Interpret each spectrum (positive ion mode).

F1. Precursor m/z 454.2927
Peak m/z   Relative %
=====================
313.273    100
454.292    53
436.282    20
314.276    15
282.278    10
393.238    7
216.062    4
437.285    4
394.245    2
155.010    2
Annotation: Fragments are those of a lysophosphatidylethanolamine. Mass fits LPE 16:0, C21H44NO7P, as [M+H]+. Elutes at 5.8 min.
Peaks: 216.062 C5H15NO6P+ | 282.278 C18H36NO+ | 313.273 C19H37O3+ | 393.238 C19H38O6P+ (loss of C2H7NO) | 436.282 C21H43NO6P+ (loss of H2O) | 454.292 C21H45NO7P+ (precursor)

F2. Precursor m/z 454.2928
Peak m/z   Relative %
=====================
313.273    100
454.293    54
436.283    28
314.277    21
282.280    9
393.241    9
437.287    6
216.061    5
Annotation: lysophosphatidylethanolamine; LPE 16:0; C21H44NO7P; [M+H]+. Elutes at 5.8 min.
Peaks: 282.280 C18H36NO+ | 313.273 C19H37O3+ | 393.241 C19H38O6P+ (loss of C2H7NO) | 436.283 C21H43NO6P+ (loss of H2O) | 454.293 C21H45NO7P+ (precursor)

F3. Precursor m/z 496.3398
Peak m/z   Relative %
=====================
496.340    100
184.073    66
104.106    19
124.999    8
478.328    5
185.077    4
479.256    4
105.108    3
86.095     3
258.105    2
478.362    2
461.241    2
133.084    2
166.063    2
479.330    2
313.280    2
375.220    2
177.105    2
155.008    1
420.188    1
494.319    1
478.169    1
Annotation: lysophosphatidylcholine; LPC 16:0; C24H50NO7P; [M+H]+. The spectrum gives chain length, not branching or attachment site. Elutes at 5.8 min.
Peaks: 104.106 C5H14NO+ | 124.999 C2H6O4P+ | 184.073 C5H15NO4P+ | 478.328 C24H49NO6P+ (loss of H2O) | 496.340 C24H51NO7P+ (precursor)

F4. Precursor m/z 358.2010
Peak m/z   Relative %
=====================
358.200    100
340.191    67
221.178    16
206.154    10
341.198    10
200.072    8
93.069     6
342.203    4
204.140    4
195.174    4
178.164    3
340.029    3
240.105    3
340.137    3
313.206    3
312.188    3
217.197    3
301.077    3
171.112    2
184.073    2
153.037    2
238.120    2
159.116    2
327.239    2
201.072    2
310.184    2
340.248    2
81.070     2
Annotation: The ion is C21H28NO4+. (p = 0.98). Elutes at 5.8 min.
Peaks: 93.069 C7H9+ | 195.174 C13H23O+ | 206.154 C13H20NO+ | 221.178 C14H23NO+• | 340.191 C21H26NO3+ (loss of H2O) | 341.198 C21H27NO3+• | 358.200 C21H28NO4+ (precursor)

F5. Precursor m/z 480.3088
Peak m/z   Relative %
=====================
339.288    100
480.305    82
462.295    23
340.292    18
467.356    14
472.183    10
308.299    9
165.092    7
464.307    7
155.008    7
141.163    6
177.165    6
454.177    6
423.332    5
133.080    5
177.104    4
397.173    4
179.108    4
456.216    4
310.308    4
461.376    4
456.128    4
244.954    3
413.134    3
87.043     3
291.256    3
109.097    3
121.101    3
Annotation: Level 3: LPE 18:1 | C23H46NO7P | [M+H]+. Double-bond position and branching are not determined. Elutes at 5.9 min.
Peaks: 141.163 C10H21+ | 339.288 C21H39O3+ | 462.295 C23H45NO6P+ (loss of H2O) | 480.305 C23H47NO7P+ (precursor)

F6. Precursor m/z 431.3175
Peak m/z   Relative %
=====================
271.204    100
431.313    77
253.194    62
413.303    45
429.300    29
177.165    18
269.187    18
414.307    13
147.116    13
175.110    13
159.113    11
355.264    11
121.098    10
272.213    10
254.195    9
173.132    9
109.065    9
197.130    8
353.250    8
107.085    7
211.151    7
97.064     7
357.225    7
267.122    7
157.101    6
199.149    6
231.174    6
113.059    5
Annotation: C27H43O4+; most likely C27H42O4 as [M+H]+. No structure assigned. Likely class: Steroids and steroid derivatives. (p = 0.93). Elutes at 6.0 min.
Peaks: 97.064 C6H9O+ | 107.085 C8H11+ | 109.065 C7H9O+ | 113.059 C6H9O2+ | 147.116 C11H15+ | 157.101 C12H13+ | 173.132 C13H17+ | 199.149 C15H19+ | 231.174 C16H23O+ | 253.194 C19H25+ | 271.204 C19H27O+ | 272.213 C19H28O+• | 355.264 C24H35O2+ (loss of C3H8O2) | 413.303 C27H41O3+ (loss of H2O) | 431.313 C27H43O4+ (precursor)

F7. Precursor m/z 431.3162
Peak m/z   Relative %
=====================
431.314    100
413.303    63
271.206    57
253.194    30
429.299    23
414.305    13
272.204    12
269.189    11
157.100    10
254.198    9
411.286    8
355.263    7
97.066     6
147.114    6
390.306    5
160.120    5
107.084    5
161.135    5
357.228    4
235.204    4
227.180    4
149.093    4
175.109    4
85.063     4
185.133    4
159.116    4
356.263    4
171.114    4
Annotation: C27H43O4+; most likely C27H42O4 as [M+H]+. No structure assigned. Likely class: Steroids and steroid derivatives. (p = 0.94). Elutes at 6.0 min.
Peaks: 157.100 C12H13+ | 159.116 C12H15+ | 185.133 C14H17+ | 227.180 C17H23+ | 235.204 C16H27O+ | 253.194 C19H25+ | 269.189 C19H25O+ | 271.206 C19H27O+ | 355.263 C24H35O2+ (loss of C3H8O2) | 413.303 C27H41O3+ (loss of H2O) | 431.314 C27H43O4+ (precursor)

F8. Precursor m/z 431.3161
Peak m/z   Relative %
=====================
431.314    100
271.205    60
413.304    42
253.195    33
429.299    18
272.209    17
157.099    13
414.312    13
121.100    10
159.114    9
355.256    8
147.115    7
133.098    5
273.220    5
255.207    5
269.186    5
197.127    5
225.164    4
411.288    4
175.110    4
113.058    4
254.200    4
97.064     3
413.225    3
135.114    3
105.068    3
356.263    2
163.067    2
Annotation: C27H43O4+; most likely C27H42O4 as [M+H]+. No structure assigned. Likely class: Steroids and steroid derivatives. (p = 0.95). Elutes at 6.0 min.
Peaks: 97.064 C6H9O+ | 121.100 C9H13+ | 225.164 C17H21+ | 253.195 C19H25+ | 271.205 C19H27O+ | 273.220 C19H29O+ | 413.304 C27H41O3+ (loss of H2O) | 414.312 C27H42O3+• | 431.314 C27H43O4+ (precursor)

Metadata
Species: Homo sapiens
Instrument: maXis
Study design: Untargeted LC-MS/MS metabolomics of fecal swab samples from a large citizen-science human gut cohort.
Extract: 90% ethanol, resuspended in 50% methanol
Clinical group: unhealthy (not otherwise specified)
Material: feces
Project: AmericanGut3K dataset
Tags: Fecal
